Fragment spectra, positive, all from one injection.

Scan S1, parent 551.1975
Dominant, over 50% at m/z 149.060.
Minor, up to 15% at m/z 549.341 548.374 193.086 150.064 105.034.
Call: Ion C30H31O10+, likely [M+H]+ of C30H30O10; structure open. Class: Benzene and substituted derivatives. Estimated probability 0.97. RT 7.2 min.
Possible structures for C30H30O10 [M+H]+ (probability): O=C(OCCOCCOC(=O)c1ccccc1C(=O)OCCOCCOC(=O)c1ccccc1)c1ccccc1 (in silico), p=22%; none of these, p=78%

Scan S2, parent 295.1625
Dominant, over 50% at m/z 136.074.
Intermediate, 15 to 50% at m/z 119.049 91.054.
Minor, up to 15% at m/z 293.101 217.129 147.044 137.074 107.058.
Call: H-Tyr-Leu-OH, CC(C)CC(NC(=O)C(N)Cc1ccc(O)cc1)C(=O)O or a close isomer (C15H22N2O4, [M+H]+). Estimated probability 0.94. RT 2.7 min.
Possible structures for C15H22N2O4 [M+H]+ (probability): H-Tyr-Leu-OH, CC(C)CC(NC(=O)C(N)Cc1ccc(O)cc1)C(=O)O, p=40%; H-Tyr-Ile-OH, CCC(C)C(NC(=O)C(N)Cc1ccc(O)cc1)C(=O)O, p=9%; none of these, p=51%

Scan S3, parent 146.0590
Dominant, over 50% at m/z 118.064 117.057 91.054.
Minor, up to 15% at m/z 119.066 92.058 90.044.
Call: Composition C9H8NO+; not identified further. Estimated probability 1.00. RT 3.8 min.

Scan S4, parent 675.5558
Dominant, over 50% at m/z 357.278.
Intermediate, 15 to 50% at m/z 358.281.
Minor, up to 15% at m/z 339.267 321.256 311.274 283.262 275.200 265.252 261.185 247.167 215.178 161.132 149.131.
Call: Composition C42H75O6+; not identified further. Estimated probability 0.90. RT 10.4 min.

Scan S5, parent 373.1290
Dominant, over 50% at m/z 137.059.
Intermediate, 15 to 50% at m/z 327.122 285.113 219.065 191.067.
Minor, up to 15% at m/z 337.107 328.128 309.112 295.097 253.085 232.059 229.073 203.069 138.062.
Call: Ion C20H21O7+, likely [M+H]+ of C20H20O7; structure open. Estimated probability 0.93. RT 4.3 min.

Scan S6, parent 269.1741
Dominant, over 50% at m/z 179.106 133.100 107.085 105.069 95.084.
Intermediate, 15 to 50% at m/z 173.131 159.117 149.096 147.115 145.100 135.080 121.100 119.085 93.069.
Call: Composition C15H25O4+; not identified further. Class: Prenol lipids. Estimated probability 1.00. RT 3.3 min.
Possible structures for C15H24O4 [M+H]+ (probability): Deoxydihydro-artemisinin, CC1CCC2C(C)C(O)OC3OC4(C)CCC1C32O4, p=6%; CC1CCC2C(C)COC3OC4(C)CCC1C32OO4, p=4%; none of these, p=90%

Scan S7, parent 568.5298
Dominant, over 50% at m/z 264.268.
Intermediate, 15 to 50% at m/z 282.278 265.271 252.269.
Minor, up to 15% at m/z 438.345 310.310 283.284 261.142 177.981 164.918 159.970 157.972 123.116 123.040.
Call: Ion C35H70NO4+, likely [M+H]+ of C35H69NO4; structure open. Estimated probability 0.94. RT 10.9 min.
Possible structures for C35H69NO4 [M+H]+ (probability): CCCCCCCCCCCCCC=CC(O)C(CO)NC(=O)CCCCCCCCCCCCCCCOC, p=18%; none of these, p=82%

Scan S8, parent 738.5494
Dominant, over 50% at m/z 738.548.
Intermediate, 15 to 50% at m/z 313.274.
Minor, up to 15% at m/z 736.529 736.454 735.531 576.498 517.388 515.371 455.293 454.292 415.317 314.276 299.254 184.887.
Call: Lipid HexCer 34:1;O3 (C40H77NO9, [M+Na]+); chains and positions are not fixed. Another ion of the same compound would help confirm this. Estimated probability 0.92. RT 10.3 min.

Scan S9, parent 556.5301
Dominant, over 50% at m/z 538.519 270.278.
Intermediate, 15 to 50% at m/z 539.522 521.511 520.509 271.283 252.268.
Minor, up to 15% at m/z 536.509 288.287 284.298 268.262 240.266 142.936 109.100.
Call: Ion C34H70NO4+, likely [M+H]+ of C34H69NO4; structure open. Estimated probability 0.96. RT 10.8 min.

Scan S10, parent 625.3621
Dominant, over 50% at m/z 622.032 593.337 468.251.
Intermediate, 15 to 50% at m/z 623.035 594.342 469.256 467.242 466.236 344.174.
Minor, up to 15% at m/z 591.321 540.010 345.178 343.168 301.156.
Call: Ion C34H49N4O7+, likely [M+H]+ of C34H48N4O7; structure open. Estimated probability 0.94. RT 4.7 min.

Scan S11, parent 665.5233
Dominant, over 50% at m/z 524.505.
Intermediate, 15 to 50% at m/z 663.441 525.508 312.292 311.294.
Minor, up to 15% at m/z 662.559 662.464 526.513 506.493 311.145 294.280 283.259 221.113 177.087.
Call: Ion C35H74N2O7P+, likely [M+H]+ of C35H73N2O7P; structure open. Estimated probability 0.93. RT 9.4 min.

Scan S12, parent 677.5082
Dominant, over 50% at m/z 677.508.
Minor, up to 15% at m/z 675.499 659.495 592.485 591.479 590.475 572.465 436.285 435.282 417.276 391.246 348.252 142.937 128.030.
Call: Ion C37H70N2NaO7+, likely [M+Na]+ of C37H70N2O7; structure open. Estimated probability 0.97. RT 10.8 min.
Possible structures for C37H70N2O7 [M+Na]+ (probability): CC(C)CCCCCCCCCCCC(=O)OC(CCCCCCCCCCCC(C)C)CC(=O)NCC(=O)NC(CO)C(=O)O, p=48%; NAGlySer 15:0/17:0, CCCCCCCCCCCCCCC(=O)OC(CCCCCCCC)CCCCCCCC(=O)NCC(=O)NC(CO)C(=O)O, p=7%; CCCC(C)CCCCCCCCCC(CC(=O)NCC(=O)NC(CO)C(=O)O)OC(=O)CCCCCCCCCCCC(C)C, p=5%; none of these, p=40%

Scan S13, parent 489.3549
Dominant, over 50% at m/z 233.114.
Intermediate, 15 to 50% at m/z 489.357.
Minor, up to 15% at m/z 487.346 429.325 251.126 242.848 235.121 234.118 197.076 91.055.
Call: Ion C28H50NaO5+, likely [M+Na]+ of C28H50O5; structure open. Estimated probability 0.96. RT 9.8 min.

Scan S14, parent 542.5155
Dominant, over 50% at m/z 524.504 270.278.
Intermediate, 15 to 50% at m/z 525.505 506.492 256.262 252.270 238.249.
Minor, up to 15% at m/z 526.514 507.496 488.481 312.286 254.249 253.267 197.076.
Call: Ion C33H68NO4+, likely [M+H]+ of C33H67NO4; structure open. Class: Sphingolipids. Estimated probability 0.96. RT 10.5 min.

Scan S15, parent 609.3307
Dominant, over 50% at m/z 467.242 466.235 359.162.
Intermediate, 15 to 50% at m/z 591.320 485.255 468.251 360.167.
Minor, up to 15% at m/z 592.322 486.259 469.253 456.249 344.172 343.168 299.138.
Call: Ion C33H45N4O7+, likely [M+H]+ of C33H44N4O7; structure open. Estimated probability 0.98. RT 4.5 min.

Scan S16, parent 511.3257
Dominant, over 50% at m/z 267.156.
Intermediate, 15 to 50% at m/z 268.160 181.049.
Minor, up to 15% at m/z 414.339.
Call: Composition C26H48NaO8+; not identified further. Estimated probability 0.98. RT 4.0 min.

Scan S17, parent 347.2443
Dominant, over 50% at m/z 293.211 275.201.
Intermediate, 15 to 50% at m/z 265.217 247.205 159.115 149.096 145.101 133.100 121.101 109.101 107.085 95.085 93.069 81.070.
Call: Ion C18H35O6+, likely [M+H]+ of C18H34O6; structure open. Estimated probability 0.96. RT 5.1 min.
Possible structures for C18H34O6 [M+H]+ (probability): Phloionic acid, O=C(O)CCCCCCCC(O)C(O)CCCCCCCC(=O)O, p=37%; 13-(2,3-dihydroxycyclopentyl)-6,7-dihydroxytridecanoic acid, O=C(O)CCCCC(O)C(O)CCCCCCC1CCC(O)C1O, p=5%; none of these, p=58%

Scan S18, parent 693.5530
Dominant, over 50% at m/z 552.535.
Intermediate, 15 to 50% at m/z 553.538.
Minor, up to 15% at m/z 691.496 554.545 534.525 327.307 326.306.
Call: Lipid PE-Cer 35:0;O3 (C37H77N2O7P, [M+H]+); chains and positions are not fixed. Estimated probability 0.91. RT 10.0 min.

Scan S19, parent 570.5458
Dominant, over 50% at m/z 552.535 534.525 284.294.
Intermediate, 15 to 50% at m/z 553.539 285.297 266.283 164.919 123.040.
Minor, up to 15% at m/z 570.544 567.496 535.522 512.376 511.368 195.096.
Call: Lipid Cer 35:0;O3 (C35H71NO4, [M+H]+); chains and positions are not fixed. Estimated probability 0.93. RT 11.1 min.

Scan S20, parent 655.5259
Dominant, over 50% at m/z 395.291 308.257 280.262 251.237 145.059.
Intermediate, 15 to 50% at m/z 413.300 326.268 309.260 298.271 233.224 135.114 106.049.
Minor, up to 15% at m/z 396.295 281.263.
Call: Ion C37H71N2O7+, likely [M+H]+ of C37H70N2O7; structure open. Estimated probability 0.99. RT 10.8 min.
Possible structures for C37H70N2O7 [M+H]+ (probability): CC(C)CCCCCCCCCCCC(=O)OC(CCCCCCCCCCCC(C)C)CC(=O)NCC(=O)NC(CO)C(=O)O, p=49%; NAGlySer 15:0/17:0, CCCCCCCCCCCCCCC(=O)OC(CCCCCCCC)CCCCCCCC(=O)NCC(=O)NC(CO)C(=O)O, p=5%; none of these, p=46%

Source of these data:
Organism: Homo sapiens
Acquired on: maXis
Study design: Human fecal samples analysed by untargeted LC-MS metabolomics.
Preparation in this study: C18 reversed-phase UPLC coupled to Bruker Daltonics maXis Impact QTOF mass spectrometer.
Material: feces
Method: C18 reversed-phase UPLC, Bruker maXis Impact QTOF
Dataset: ONR - Human- QTOF
